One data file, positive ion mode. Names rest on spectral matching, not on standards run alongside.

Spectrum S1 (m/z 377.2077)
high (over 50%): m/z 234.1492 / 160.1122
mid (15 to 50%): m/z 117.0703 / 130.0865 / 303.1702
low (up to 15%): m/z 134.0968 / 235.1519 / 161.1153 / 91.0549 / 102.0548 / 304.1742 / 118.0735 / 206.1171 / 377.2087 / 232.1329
Main product ions: 234.1492 C14H20NO2+, 160.1122 C11H14N+, 117.0703 C9H9+. Putatively Enalapril (C20H28N2O5, [M+H]+): CCOC(=O)C(CCc1ccccc1)NC(C)C(=O)N1CCCC1C(=O)O. Retention time: 4.4 min.

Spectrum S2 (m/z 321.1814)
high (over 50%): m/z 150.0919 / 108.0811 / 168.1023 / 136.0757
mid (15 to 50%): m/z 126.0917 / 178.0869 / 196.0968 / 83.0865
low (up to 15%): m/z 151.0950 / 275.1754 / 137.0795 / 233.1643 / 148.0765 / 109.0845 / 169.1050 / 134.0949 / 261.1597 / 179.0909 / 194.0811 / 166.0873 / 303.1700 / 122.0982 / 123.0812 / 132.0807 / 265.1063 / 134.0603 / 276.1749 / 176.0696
Assigned ions: 178.0869 C10H12NO2+, 168.1023 C9H14NO2+, 150.0919 C9H12NO+, 136.0757 C8H10NO+, 126.0917 C7H12NO+, 108.0811 C7H10N+. Likely formula C17H24N2O4 ([M+H]+, ion C17H25N2O4+). Retention time: 4.5 min.

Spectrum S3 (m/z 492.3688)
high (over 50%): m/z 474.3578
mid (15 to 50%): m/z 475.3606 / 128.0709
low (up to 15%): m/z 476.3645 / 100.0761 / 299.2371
Assigned ions: 474.3578 C29H48NO4+, 128.0709 C6H10NO2+. Likely formula C29H49NO5 ([M+H]+, ion C29H50NO5+). Retention time: 4.5 min.

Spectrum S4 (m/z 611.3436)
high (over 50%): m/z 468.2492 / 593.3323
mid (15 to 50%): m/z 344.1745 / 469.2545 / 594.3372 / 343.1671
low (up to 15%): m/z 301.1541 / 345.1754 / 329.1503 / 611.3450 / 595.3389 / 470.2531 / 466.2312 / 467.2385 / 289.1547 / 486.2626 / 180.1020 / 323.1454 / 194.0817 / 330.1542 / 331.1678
Assigned ions: 468.2492 C26H34N3O5+, 343.1671 C19H23N2O4+. Likely formula C33H46N4O7 ([M+H]+, ion C33H47N4O7+). Retention time: 4.5 min.
Candidates for C33H46N4O7 [M+H]+, with the chance of each: CCC1C(C=C2NC(Cc3[nH]c(CC4NC(=O)C(C(C)O)=C4C)c(C)c3CCC(=O)O)=C(CCC(=O)O)C2C)NC(=O)C1C 6%; CC=C1C(O)NC(Cc2[nH]c(C=c3[nH]c(=C(O)C4NC(=O)C(C)C4CC)c(C)c3CCC(=O)O)c(CCC(=O)O)c2C)C1C 6%; none of these 88%

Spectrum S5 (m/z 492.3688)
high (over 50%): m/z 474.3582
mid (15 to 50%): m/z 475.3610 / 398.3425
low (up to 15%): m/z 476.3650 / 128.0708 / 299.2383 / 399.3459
Main product ions: 474.3582 C29H48NO4+, 398.3425 C27H44NO+, 128.0708 C6H10NO2+. Likely formula C29H49NO5 ([M+H]+, ion C29H50NO5+). Retention time: 4.6 min.

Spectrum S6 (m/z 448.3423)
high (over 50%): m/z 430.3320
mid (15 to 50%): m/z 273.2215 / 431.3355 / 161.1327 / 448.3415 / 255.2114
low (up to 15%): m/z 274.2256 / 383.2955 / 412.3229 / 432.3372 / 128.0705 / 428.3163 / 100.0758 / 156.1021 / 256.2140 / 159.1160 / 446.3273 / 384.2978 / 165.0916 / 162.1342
Fragment formulas: 430.3320 C27H44NO3+, 412.3229 C27H42NO2+, 383.2955 C26H39O2+, 273.2215 C19H29O+, 255.2114 C19H27+, 161.1327 C12H17+. Ion formula C27H46NO4+; adduct and structure open. Retention time: 4.6 min.

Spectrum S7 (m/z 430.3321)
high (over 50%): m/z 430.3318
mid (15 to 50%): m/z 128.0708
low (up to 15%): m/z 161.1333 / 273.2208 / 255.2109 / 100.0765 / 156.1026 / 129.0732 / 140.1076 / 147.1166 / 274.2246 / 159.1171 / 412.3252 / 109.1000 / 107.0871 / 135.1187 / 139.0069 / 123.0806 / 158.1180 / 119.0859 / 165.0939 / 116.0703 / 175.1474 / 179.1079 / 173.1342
Fragment formulas: 255.2109 C19H27+, 161.1333 C12H17+, 128.0708 C6H10NO2+. Likely formula C27H43NO3 ([M+H]+, ion C27H44NO3+). Retention time: 4.7 min.

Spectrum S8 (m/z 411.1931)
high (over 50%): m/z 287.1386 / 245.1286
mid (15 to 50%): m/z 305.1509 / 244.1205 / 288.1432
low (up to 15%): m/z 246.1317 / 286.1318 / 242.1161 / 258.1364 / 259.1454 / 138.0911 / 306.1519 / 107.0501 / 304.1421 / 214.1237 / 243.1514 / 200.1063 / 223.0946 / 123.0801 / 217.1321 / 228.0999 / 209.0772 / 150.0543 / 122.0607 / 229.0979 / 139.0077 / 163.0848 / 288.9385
Unknown. Retention time: 4.8 min.

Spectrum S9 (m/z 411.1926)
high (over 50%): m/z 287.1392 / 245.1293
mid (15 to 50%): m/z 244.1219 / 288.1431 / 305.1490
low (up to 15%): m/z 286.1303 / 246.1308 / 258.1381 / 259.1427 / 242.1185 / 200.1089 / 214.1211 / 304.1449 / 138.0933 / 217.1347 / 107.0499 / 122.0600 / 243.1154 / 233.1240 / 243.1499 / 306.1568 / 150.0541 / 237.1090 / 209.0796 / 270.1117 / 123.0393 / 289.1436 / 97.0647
Unknown. Retention time: 4.8 min.

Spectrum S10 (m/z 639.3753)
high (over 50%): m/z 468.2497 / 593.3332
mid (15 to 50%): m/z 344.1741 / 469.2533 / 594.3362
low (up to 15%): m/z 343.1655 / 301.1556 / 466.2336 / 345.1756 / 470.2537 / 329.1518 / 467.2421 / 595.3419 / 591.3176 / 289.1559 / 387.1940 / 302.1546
Peaks explained: 593.3332 C33H45N4O6+, 468.2497 C26H34N3O5+. Likely formula C35H50N4O7 ([M+H]+, ion C35H51N4O7+). Retention time: 4.8 min.

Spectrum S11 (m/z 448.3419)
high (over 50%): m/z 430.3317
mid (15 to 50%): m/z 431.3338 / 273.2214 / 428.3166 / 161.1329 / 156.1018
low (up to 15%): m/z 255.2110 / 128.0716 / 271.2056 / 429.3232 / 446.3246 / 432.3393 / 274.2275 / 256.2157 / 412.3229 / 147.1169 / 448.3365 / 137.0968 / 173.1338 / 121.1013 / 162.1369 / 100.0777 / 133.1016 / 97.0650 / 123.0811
Main product ions: 430.3317 C27H44NO3+, 273.2214 C19H29O+, 161.1329 C12H17+, 156.1018 C8H14NO2+. Ion formula C27H46NO4+; adduct and structure open. Retention time: 4.9 min.

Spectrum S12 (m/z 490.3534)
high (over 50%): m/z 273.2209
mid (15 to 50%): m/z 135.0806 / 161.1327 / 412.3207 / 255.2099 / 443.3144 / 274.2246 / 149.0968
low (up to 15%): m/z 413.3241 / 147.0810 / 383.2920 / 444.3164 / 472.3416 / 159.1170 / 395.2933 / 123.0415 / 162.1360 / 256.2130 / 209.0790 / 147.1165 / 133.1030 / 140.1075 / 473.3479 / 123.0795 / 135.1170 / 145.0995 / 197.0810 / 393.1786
Main product ions: 412.3207 C27H42NO2+, 273.2209 C19H29O+, 161.1327 C12H17+, 149.0968 C10H13O+, 147.0810 C10H11O+, 135.0806 C9H11O+. Likely formula C29H47NO5 ([M+H]+, ion C29H48NO5+). Class: Steroids and steroid derivatives. Retention time: 5.0 min.
Candidates for C29H47NO5 [M+H]+, with the chance of each: CC(=O)OC1CC(CO)CNC12OC1CC3C4CCC5CC(O)CCC5(C)C4CCC3(C)C1C2C (in silico) 10%; none of these 90%

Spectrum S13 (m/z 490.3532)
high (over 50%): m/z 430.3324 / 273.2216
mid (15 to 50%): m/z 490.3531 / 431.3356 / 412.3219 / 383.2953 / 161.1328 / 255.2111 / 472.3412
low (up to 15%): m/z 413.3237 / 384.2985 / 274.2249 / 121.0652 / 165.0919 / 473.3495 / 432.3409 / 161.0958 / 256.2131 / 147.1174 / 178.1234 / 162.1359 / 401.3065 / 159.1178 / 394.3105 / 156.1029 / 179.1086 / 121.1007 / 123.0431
Fragments: 430.3324 C27H44NO3+, 273.2216 C19H29O+. Likely formula C29H47NO5 ([M+H]+, ion C29H48NO5+). Class: Steroids and steroid derivatives. Retention time: 5.2 min.
Candidates for C29H47NO5 [M+H]+, with the chance of each: CC(=O)OC1CC(CO)CNC12OC1CC3C4CCC5CC(O)CCC5(C)C4CCC3(C)C1C2C (in silico) 15%; CC(=O)OC1CCC2(C)C(CCC3C2CCC2(C)C3CC3OC4(NCC(CO)CC4O)C(C)C32)C1 (in silico) 3%; none of these 82%

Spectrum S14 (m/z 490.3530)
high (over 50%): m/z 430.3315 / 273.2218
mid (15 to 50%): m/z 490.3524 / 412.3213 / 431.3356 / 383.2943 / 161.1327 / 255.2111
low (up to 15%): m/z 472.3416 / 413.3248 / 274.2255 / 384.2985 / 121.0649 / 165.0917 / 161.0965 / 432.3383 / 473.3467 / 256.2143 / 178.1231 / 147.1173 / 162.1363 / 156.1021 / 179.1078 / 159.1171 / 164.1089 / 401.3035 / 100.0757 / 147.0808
Fragments: 430.3315 C27H44NO3+, 412.3213 C27H42NO2+, 383.2943 C26H39O2+, 273.2218 C19H29O+, 255.2111 C19H27+, 161.1327 C12H17+. Ion formula C29H48NO5+; adduct and structure open. Class: Steroids and steroid derivatives. Retention time: 5.2 min.

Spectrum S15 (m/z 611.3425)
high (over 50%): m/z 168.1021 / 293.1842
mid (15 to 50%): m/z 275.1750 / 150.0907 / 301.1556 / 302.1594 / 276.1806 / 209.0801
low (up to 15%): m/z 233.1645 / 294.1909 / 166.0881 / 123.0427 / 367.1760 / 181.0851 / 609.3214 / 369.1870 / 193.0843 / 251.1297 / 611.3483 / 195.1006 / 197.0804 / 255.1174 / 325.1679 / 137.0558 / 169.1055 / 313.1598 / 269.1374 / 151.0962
No annotation. Retention time: 5.3 min.

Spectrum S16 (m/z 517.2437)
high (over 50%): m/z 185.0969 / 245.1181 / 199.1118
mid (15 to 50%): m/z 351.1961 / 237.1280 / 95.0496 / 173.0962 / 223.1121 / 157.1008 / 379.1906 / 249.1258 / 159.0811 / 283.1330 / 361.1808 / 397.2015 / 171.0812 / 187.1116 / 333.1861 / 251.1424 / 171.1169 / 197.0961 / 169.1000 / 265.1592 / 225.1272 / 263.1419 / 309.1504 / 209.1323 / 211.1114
Fragment formulas: 245.1181 C15H17O3+, 185.0969 C13H13O+. Likely formula C28H36O9 ([M+H]+, ion C28H37O9+). Retention time: 5.3 min.

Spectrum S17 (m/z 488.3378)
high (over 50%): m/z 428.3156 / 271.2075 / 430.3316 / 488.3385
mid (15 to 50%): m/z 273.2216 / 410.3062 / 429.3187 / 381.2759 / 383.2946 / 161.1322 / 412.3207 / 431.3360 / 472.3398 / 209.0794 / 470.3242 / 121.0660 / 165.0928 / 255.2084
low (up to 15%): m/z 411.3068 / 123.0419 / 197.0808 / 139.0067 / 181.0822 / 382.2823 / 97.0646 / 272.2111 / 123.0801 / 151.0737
Peaks explained: 430.3316 C27H44NO3+, 428.3156 C27H42NO3+. Likely formula C29H45NO5 ([M+H]+, ion C29H46NO5+). Class: Steroids and steroid derivatives. Retention time: 5.4 min.
Candidates for C29H45NO5 [M+H]+, with the chance of each: CC(=O)OC1CCC2(C)C(CCC3C2CCC2(C)C3CC3OC4(OCC(C)CC4=NO)C(C)C32)C1 17%; CC(=O)OC1CCC2(C)C(CCC3C2CCC2(C)C3CC3OC4(CC(C)CO4)C(=NO)C(C)C32)C1 5%; none of these 78%

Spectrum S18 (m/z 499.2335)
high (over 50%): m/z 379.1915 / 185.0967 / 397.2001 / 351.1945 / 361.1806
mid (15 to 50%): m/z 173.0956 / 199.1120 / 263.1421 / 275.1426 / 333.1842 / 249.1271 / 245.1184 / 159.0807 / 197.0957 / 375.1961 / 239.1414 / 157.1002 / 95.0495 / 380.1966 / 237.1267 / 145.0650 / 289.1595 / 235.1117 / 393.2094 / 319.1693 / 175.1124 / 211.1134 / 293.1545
Fragments: 379.1915 C24H27O4+, 361.1806 C24H25O3+, 249.1271 C18H17O+, 199.1120 C14H15O+, 185.0967 C13H13O+, 173.0956 C12H13O+. Ion formula C28H35O8+; adduct and structure open. Retention time: 5.5 min.

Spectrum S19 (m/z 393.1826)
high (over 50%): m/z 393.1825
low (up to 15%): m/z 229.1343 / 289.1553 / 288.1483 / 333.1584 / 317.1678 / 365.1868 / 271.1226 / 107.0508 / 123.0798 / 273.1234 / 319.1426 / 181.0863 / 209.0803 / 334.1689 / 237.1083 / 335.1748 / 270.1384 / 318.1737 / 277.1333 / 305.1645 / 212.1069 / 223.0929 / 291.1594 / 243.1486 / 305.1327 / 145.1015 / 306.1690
Fragment formulas: 317.1678 C18H22FN2O2+, 289.1553 C16H21N2O3+. Formula only (level 4): C20H25FN2O5, [M+H]+. Retention time: 5.5 min.

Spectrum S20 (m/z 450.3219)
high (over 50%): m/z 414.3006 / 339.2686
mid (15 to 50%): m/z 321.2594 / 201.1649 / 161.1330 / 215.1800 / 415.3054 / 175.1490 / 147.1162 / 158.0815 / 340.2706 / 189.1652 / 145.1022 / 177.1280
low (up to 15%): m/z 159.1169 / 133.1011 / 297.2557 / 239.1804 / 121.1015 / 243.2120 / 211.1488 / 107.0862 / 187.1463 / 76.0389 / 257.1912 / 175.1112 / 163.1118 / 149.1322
Assigned ions: 414.3006 C26H40NO3+, 339.2686 C24H35O+, 321.2594 C24H33+, 201.1649 C15H21+. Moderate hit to Glycoursodeoxycholic acid, CC(CCC(=O)NCC(=O)O)C1CCC2C3C(O)CC4CC(O)CCC4(C)C3CCC12C; C26H43NO5 as [M+H]+. The formula is firmer than the structure. The spectrum does not separate it from glycodeoxycholic acid (CC(CCC(=O)NCC(=O)O)C1CCC2C3CCC4CC(O)CCC4(C)C3CC(O)C12C). Retention time: 5.8 min.

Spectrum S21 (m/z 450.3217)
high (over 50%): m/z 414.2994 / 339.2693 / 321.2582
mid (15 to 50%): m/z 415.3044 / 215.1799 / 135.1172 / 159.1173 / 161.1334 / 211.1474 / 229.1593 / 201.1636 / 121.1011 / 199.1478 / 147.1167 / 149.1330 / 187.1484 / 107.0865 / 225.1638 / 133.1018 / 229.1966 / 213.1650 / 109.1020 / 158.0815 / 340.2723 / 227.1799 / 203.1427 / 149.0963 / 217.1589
glycodeoxycholic acid, C26H43NO5, [M+H]+, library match (level 2). SMILES C1CC(C(C)CCC(=O)NCC(=O)O)C2(C)C(O)CC3C(CCC4CC(O)CCC43C)C12. Retention time: 5.9 min.

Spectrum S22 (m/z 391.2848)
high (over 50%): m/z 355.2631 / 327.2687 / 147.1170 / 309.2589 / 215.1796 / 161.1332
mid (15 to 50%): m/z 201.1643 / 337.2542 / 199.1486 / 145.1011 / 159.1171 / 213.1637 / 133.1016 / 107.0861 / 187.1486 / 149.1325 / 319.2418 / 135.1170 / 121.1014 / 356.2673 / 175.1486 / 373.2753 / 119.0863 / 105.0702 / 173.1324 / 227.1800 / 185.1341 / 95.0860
Losses: H4O2 (two waters) to 355.2631. C24H38O4, seen as [M+H]+. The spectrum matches 12-Ketolithocholic acid, O=C(O)CCC(C)C1CCC2C3CCC4CC(O)CCC4(C)C3CC(=O)C12C (MSI level 2). Retention time: 6.0 min.

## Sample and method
Study organism: Homo sapiens
Instrument: maXis
Extract: ethanol
Method: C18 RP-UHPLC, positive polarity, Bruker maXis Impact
Dataset: CIAO C18-LC-MS/MS Positive Polarity
Keywords: fecal, plasma, food
